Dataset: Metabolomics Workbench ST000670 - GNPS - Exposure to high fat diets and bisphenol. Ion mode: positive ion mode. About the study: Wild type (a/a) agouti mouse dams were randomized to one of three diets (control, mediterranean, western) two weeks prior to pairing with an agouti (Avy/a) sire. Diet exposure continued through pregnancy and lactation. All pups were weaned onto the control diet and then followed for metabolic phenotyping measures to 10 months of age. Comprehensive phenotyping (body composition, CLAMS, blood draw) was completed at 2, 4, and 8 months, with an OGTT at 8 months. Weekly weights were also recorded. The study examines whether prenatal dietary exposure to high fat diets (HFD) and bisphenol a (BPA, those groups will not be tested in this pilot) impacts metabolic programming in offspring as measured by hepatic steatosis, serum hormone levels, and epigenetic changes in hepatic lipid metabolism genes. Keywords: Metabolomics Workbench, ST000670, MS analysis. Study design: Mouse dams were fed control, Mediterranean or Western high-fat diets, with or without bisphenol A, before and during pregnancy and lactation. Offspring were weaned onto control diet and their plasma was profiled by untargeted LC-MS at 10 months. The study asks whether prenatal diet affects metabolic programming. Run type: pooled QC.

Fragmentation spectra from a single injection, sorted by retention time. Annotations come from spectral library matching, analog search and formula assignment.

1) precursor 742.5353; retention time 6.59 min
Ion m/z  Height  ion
184.0734  0.479  C5H15NO4P+
601.5180  1.000  C39H69O4+
734.5684  0.059
ID: Ion formula C41H77NO8P+; adduct and structure open. Likely class: Glycerophospholipids.

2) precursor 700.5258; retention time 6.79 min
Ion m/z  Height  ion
266.2836  0.016
279.2678  0.021
337.2737  0.578  C21H37O3+
364.2610  0.253  C18H39NO4P+
460.2816  0.037  C23H43NO6P+
559.5077  0.141  C37H67O3+
682.5151  0.018
700.5258  1.000  precursor
ID: Ion formula C39H75NO7P+; adduct and structure open. Likely class: Glycerophospholipids.

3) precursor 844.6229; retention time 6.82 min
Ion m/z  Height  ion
184.0733  0.862  C5H15NO4P+
760.5811  0.027
761.5841  0.176  C46H82O6P+ (C4H5NO lost)
786.5972  0.171  C48H83O6P+•
794.6028  1.000  C46H85NO7P+ (C4H2 lost)
835.6027  0.025
844.6177  0.845  precursor
ID: Level 3: PC O-42:8 | C50H86NO7P | [M+H]+.

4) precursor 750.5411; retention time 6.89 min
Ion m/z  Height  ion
184.0731  0.033  C5H15NO4P+
203.1789  0.011
269.2256  0.009
292.2990  0.011
361.2736  0.283  C23H37O3+
364.2601  0.011
387.2884  0.027  C25H39O3+
390.2762  0.175  C20H41NO4P+
464.3135  0.007
484.2804  0.027  C25H43NO6P+
609.5219  0.120
732.5300  0.014  C43H75NO6P+ (H2O lost)
748.5809  0.104
750.5419  1.000  precursor
ID: Ion formula C43H77NO7P+; adduct and structure open. Likely class: Glycerophospholipids.

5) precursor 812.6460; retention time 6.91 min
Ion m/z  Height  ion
124.9998  0.035
184.0731  1.000  C5H15NO4P+
185.0762  0.374
186.0777  0.147
810.0033  0.103
810.5964  0.049
ID: Level 4: C47H91NO7P+.

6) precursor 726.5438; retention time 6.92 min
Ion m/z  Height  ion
292.2988  0.012
305.2831  0.010
337.2732  0.382  C21H37O3+
339.2896  0.012
363.2882  0.075  C23H39O3+
364.2598  0.029  C18H39NO4P+
390.2755  0.190  C20H41NO4P+
460.2825  0.025  C23H43NO6P+
585.5215  0.207  C39H69O3+
708.5284  0.016
726.5418  1.000  precursor
ID: [M+H]+ of PE O-36:4, C41H76NO7P.

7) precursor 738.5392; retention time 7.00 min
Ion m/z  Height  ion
203.1788  0.015  C15H23+
269.2241  0.011
280.2989  0.015  C19H38N+
293.2835  0.017  C20H37O+
361.2730  0.336  C23H37O3+
378.2762  0.193  C19H41NO4P+
484.2802  0.031  C25H43NO6P+
597.5219  0.114  C40H69O3+
720.5277  0.011
736.1740  0.010
738.5408  1.000  precursor
ID: Likely formula C42H76NO7P ([M+H]+, ion C42H77NO7P+). Likely class: Glycerophospholipids.

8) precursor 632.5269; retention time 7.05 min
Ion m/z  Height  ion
243.2105  0.035
261.2207  0.061  C18H29O+
335.2575  0.173  C21H35O3+
337.2733  0.368  C21H37O3+
339.2888  0.035
597.4854  1.000  C39H65O4+ (H2O + NH3 lost)
615.4965  0.562  C39H67O5+ (NH3 lost)
632.5234  0.589  precursor
ID: Likely formula C39H66O5 ([M+NH4]+, ion C39H70NO5+). Likely class: Glycerolipids.

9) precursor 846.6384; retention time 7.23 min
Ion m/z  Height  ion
184.0734  0.405  C5H15NO4P+
185.0765  0.050
759.6335  0.016
788.6063  0.035
813.6175  0.535
846.6361  1.000  precursor
ID: Lipid: PC O-42:7 (C50H88NO7P, [M+H]+).

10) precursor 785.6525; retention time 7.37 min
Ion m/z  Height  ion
124.9998  0.027  C2H6O4P+
184.0730  0.665  C5H15NO4P+
184.9603  0.030
762.6003  0.015
767.6406  0.071  C45H88N2O5P+ (H2O lost)
783.1359  0.048
785.6472  1.000  precursor
ID: sphingomyelin; SM 40:2;O2; C45H89N2O6P; [M+H]+.

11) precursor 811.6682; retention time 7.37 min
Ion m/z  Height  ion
124.9998  0.030  C2H6O4P+
184.0730  0.593  C5H15NO4P+
184.8509  0.014
184.8632  0.013
184.9600  0.031
185.0668  0.022
185.1661  0.015
793.6559  0.086  C47H90N2O5P+ (H2O lost)
809.0677  0.060
811.6617  1.000  precursor
ID: sphingomyelin; SM 42:3;O2; C47H91N2O6P; [M+H]+. Sum composition; the individual chains are not resolved.

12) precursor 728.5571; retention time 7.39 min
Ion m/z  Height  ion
294.3154  0.015
307.2988  0.020
337.2737  0.525  C21H37O3+
339.2887  0.023  C21H39O3+
390.2756  0.012
392.2921  0.250  C20H43NO4P+
460.2813  0.035  C23H43NO6P+
587.5382  0.151  C39H71O3+
710.5449  0.018
728.5560  1.000  precursor
ID: Ion formula C41H79NO7P+; adduct and structure open. Likely class: Glycerophospholipids.

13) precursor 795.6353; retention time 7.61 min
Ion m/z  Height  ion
184.0728  0.054
612.5660  0.111
736.5582  0.207  C41H80NNaO6P+ (C3H9N lost)
773.6486  0.063
793.0856  0.006
795.6313  1.000  precursor
ID: Likely formula C44H89N2O6P ([M+Na]+, ion C44H89N2NaO6P+).

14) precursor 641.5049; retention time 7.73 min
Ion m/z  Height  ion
263.2354  0.012
265.2547  0.011
337.2746  0.217  C21H37O3+
339.2898  0.251  C21H39O3+
601.5179  0.425
619.5288  0.048
636.5533  0.060
641.5095  1.000  precursor
ID: Likely formula C39H70O5 ([M+Na]+, ion C39H70NaO5+).

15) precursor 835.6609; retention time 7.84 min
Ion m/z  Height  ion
184.0733  0.009
652.5980  0.101
776.5907  0.189  C44H84NNaO6P+ (C3H9N lost)
787.6652  0.005
832.9876  0.006
835.6633  1.000  precursor
ID: [M+Na]+ of SM 42:2;O2, C47H93N2O6P.

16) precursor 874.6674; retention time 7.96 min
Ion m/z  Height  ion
184.0730  0.129  C5H15NO4P+
626.5831  0.023
750.5733  0.039
787.6630  0.008
809.6476  0.136
815.5827  0.016
816.6424  0.097  C50H89O6P+•
874.6649  1.000  precursor
ID: Lipid: PC O-44:7 (C52H92NO7P, [M+H]+).

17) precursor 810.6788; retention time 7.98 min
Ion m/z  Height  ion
184.0733  0.311
264.2686  0.366  C18H34N+
551.5033  0.049  C35H67O4+
586.5906  0.059  C40H76NO+
604.5988  0.234
612.6055  0.123
627.5854  0.092
630.6157  0.461  C42H80NO2+
648.6262  0.064  C42H82NO3+
751.5779  0.187
766.6536  0.485  C46H88NO7+ (C2H4O lost)
784.5803  0.375
784.6620  0.148  C46H90NO8+ (C2H2 lost)
792.6693  1.000  C48H90NO7+ (H2O lost)
ID: Lipid: HexCer 18:1;O2/24:1 (C48H91NO8, [M+H]+). Double-bond positions are not determined.

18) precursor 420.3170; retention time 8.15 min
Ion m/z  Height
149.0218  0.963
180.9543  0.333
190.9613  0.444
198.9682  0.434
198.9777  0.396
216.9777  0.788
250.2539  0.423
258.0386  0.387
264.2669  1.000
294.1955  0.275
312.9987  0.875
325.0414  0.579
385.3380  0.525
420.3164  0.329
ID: No annotation.

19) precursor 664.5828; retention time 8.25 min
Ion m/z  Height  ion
264.2679  0.050
337.2722  0.083  C21H37O3+
339.2883  0.114  C21H39O3+
365.3033  0.100  C23H41O3+
367.3195  0.102  C23H43O3+
576.5305  0.104
628.5992  0.049
629.5477  1.000  C41H73O4+ (H2O + NH3 lost)
646.6091  0.188
647.5565  0.121
664.5829  0.539  precursor
ID: C41H74O5, [M+NH4]+: DG 38:3 or an isomer (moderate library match).

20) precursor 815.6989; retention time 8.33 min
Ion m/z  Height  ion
124.9997  0.021  C2H6O4P+
184.0730  0.416  C5H15NO4P+
184.9603  0.024
185.0673  0.008
797.6865  0.068  C47H94N2O5P+ (H2O lost)
813.0826  0.050
815.6926  1.000  precursor
ID: Fragments are those of a sphingomyelin. Mass fits SM 42:1;O2, C47H95N2O6P, as [M+H]+.

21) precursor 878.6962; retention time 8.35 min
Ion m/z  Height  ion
184.0725  0.112  C5H15NO4P+
185.0753  0.008
794.5812  0.015
837.6722  0.007  C50H94O7P+ (C2H3N lost)
853.6636  0.137
878.6940  1.000  precursor
ID: Lipid: PC O-44:5 (C52H96NO7P, [M+H]+).

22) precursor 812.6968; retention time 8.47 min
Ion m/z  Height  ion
184.0729  0.063
264.2684  0.230  C18H34N+
282.2788  0.022  C18H36NO+
614.6213  0.124
616.6367  0.022  C42H82NO+
632.6328  0.447  C42H82NO2+
650.6423  0.060
794.6855  1.000  C48H92NO7+ (H2O lost)
812.6914  0.584  precursor
ID: Tentative: HexCer 18:1;O2/24:0 (C48H93NO8, [M+H]+). Belongs to hexosylceramide.

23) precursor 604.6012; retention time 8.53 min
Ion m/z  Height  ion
236.2368  0.090  C16H30N+
250.2530  0.018  C17H32N+
252.2676  0.030  C17H34N+
254.2469  0.014
264.2681  0.423  C18H34N+
282.2794  0.059  C18H36NO+
340.3568  0.015
369.3512  0.016
574.5872  0.017
579.5331  0.101
586.5933  0.080  C40H76NO+ (H2O lost)
604.6009  1.000  precursor
ID: Ion formula C40H78NO2+; adduct and structure open. Likely class: Sphingolipids.

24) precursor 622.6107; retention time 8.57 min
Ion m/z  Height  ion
149.0234  0.056
236.2373  0.190  C16H30N+
254.2472  0.023
264.2687  0.209  C18H34N+
282.2788  0.030
574.5891  0.023
586.5905  0.079  C40H76NO+ (2 H2O lost)
604.6014  1.000  C40H78NO2+ (H2O lost)
622.6118  0.189  precursor
ID: Likely formula C40H79NO3 ([M+H]+, ion C40H80NO3+). Likely class: Sphingolipids.

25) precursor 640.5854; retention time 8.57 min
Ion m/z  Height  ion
339.2892  0.107  C21H39O3+
341.3047  0.123  C21H41O3+
605.5488  1.000  C39H73O4+ (H2O + NH3 lost)
623.5568  0.021
630.6160  0.057
640.5858  0.136  precursor
ID: Likely formula C39H74O5 ([M+NH4]+, ion C39H78NO5+). Likely class: Glycerolipids.

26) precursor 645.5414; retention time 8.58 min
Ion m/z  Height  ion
339.2896  0.081  C21H39O3+
341.3042  0.091  C21H41O3+
605.5486  0.708
640.5823  0.055
645.5417  1.000  precursor
ID: Likely formula C39H74O5 ([M+Na]+, ion C39H74NaO5+).

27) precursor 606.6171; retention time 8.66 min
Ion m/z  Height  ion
264.2729  0.005
266.2830  0.249  C18H36N+
268.2987  0.005
284.2946  0.037  C18H38NO+
340.3578  0.080  C22H46NO+
509.4192  0.006
588.4857  0.006
588.5619  0.006
588.6057  0.230  C40H78NO+ (H2O lost)
604.6765  0.008
606.6154  1.000  precursor
ID: Ion formula C40H80NO2+; adduct and structure open. Likely class: Sphingolipids.

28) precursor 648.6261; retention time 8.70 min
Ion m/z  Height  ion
250.2520  0.042  C17H32N+
252.2682  0.052  C17H34N+
262.2525  0.325  C18H32N+
264.2681  0.486  C18H34N+
278.2824  0.023
280.2624  0.049  C18H34NO+
282.2778  0.066  C18H36NO+
588.6080  0.022
600.6077  0.089  C41H78NO+ (CH4O2 lost)
612.6089  0.073  C42H78NO+ (2 H2O lost)
618.6164  0.523  C41H80NO2+ (CH2O lost)
630.6169  1.000  C42H80NO2+ (H2O lost)
636.6270  0.069
648.6257  0.420  precursor
ID: Cer 42:2;O2, C42H81NO3, [M+H]+; ceramide by its class-specific fragments. Sum composition; the individual chains are not resolved.

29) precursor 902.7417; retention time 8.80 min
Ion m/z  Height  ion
293.2097  0.082  C18H29O3+
575.5009  0.237  C37H67O4+
577.5162  0.030  C37H69O4+
603.4590  0.041  C37H63O6+
605.4741  0.227
629.4747  0.440  C39H65O6+
631.4906  0.033  C39H67O6+
766.6656  0.016
768.5853  0.015
768.6773  0.144
843.6149  0.018
867.7017  0.048
885.7122  0.086
902.7366  1.000  precursor
ID: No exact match. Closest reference: TG 50:4;O2 ([M+NH4]+ 876.7287), shifted by +26.0157 (+C2H2). Likely C55H96O8, observed as [M+NH4]+. The link is tentative.

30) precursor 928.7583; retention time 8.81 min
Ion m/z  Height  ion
293.2099  0.057  C18H29O3+
575.4995  0.055
577.5157  0.020
601.5160  0.197  C39H69O4+
611.4644  0.019  C39H63O5+
629.4744  0.331  C39H65O6+
631.4905  0.265  C39H67O6+
637.4783  0.016
873.7391  0.022
893.7178  0.076
908.6970  0.159
908.7732  0.037
911.7289  0.098  C57H99O8+ (NH3 lost)
928.7560  1.000  precursor
ID: Likely formula C57H98O8 ([M+NH4]+, ion C57H102NO8+). Likely class: Glycerolipids.

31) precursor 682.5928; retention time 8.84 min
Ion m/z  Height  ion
369.3508  0.037  C27H45+
383.3146  0.257  C23H43O4+
409.3306  0.150  C25H45O4+
411.3450  0.085  C25H47O4+
437.3613  0.125  C27H49O4+
439.3754  0.056
465.3916  0.222  C29H53O4+
493.4250  0.133  C31H57O4+
521.4533  0.173
549.4834  0.106
645.4394  0.080
645.6334  0.083
663.5626  0.100
682.5945  1.000  precursor
ID: [M+NH4]+ of TG 38:1, C41H76O6 (rule-based lipid annotation). Only the total of carbons and double bonds is known.

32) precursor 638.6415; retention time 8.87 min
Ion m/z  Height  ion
266.2835  0.032  C18H36N+
284.2945  0.084  C18H38NO+
302.3044  0.022
354.3729  0.050  C23H48NO+
369.3504  0.199
602.6241  0.035  C41H80NO+ (2 H2O lost)
620.6323  0.672  C41H82NO2+ (H2O lost)
621.3082  0.014
638.6440  1.000  precursor
ID: Ion formula C41H84NO3+; adduct and structure open. Likely class: Sphingolipids.

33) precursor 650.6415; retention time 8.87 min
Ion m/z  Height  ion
264.2682  0.204  C18H34N+
266.2843  0.024
278.2841  0.146  C19H36N+
282.2782  0.035
284.2943  0.023
296.2940  0.023
354.3736  0.023
602.6247  0.030
614.6203  0.088  C42H80NO+ (2 H2O lost)
620.6311  0.222  C41H82NO2+ (CH2O lost)
632.6326  1.000  C42H82NO2+ (H2O lost)
638.6411  0.224
650.6434  0.286  precursor
ID: Ion formula C42H84NO3+; adduct and structure open. Likely class: Sphingolipids.
